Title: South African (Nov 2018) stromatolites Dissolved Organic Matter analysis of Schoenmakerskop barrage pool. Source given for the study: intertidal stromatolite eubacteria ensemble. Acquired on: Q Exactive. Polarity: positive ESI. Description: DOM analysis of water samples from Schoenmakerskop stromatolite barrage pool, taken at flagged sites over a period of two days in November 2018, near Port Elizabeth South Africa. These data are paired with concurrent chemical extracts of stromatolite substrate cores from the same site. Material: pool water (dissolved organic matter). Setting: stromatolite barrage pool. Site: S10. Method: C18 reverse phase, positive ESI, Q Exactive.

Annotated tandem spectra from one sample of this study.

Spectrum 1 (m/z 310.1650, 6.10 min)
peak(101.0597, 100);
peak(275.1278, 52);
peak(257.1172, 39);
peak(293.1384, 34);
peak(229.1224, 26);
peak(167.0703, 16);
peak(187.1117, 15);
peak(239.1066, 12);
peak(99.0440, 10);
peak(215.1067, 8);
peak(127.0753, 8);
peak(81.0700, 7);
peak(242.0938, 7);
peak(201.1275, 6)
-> Ion formula C16H24NO5+; adduct and structure open. Estimated probability 1.00.
Fragment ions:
- 81.0700 = C6H9+
- 99.0440 = C5H7O2+
- 101.0597 = C5H9O2+
- 127.0753 = C7H11O2+ (loss of C9H13NO3)
- 167.0703 = C9H11O3+ (loss of C7H13NO2)
- 187.1117 = C13H15O+ (loss of C3H9NO4)
- 201.1275 = C14H17O+ (loss of C2H7NO4)
- 215.1067 = C14H15O2+ (loss of C2H9NO3)
- 229.1224 = C15H17O2+ (loss of CH7NO3)
- 239.1066 = C16H15O2+ (loss of H9NO3)
- 257.1172 = C16H17O3+ (loss of 2 H2O + NH3)
- 275.1278 = C16H19O4+ (loss of H2O + NH3)
- 293.1384 = C16H21O5+ (loss of NH3)

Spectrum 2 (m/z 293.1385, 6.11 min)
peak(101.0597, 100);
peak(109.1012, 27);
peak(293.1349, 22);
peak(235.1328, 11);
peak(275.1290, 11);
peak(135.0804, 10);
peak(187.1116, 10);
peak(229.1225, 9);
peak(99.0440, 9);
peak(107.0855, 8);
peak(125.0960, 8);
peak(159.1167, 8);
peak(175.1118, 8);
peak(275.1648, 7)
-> Ion formula C16H21O5+; adduct and structure open. Estimated probability 0.99.
Fragment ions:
- 99.0440 = C5H7O2+ (loss of C11H14O3)
- 101.0597 = C5H9O2+ (loss of C11H12O3)
- 107.0855 = C8H11+ (loss of C8H10O5)
- 109.1012 = C8H13+ (loss of C8H8O5)
- 125.0960 = C8H13O+ (loss of C8H8O4)
- 135.0804 = C9H11O+ (loss of C7H10O4)
- 159.1167 = C12H15+ (loss of C4H6O5)
- 175.1118 = C12H15O+ (loss of C4H6O4)
- 187.1116 = C13H15O+ (loss of C3H6O4)
- 229.1225 = C15H17O2+ (loss of CH2O2 + H2O)
- 235.1328 = C14H19O3+ (loss of C2H2O2)
- 293.1349 = C16H21O5+ precursor

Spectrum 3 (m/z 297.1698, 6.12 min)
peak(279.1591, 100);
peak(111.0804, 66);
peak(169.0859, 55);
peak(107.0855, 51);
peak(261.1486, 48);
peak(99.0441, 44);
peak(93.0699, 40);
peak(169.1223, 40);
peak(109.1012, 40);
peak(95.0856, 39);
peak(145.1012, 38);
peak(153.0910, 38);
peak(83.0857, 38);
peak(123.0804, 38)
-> No annotation.
